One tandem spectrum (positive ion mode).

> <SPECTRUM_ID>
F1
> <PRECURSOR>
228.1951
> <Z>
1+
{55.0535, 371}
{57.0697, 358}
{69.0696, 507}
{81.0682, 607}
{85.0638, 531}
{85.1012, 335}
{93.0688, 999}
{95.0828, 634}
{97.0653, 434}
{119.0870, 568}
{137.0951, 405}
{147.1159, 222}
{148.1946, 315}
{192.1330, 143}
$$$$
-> Composition C13H26NO2+; not identified further.
Peak formulas, by exact mass: 147.1159 = C11H15+; 97.0653 = C6H9O+; 93.0688 = C7H9+; 85.1012 = C6H13+; 85.0638 = C5H9O+; 69.0696 = C5H9+; 57.0697 = C4H9+; 55.0535 = C4H7+

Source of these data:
Organism: Homo sapiens
Acquired on: 6545 Q-TOF LC/MS
Title: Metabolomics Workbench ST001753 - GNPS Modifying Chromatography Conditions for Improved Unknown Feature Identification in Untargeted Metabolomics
Tags: GNPS
Repository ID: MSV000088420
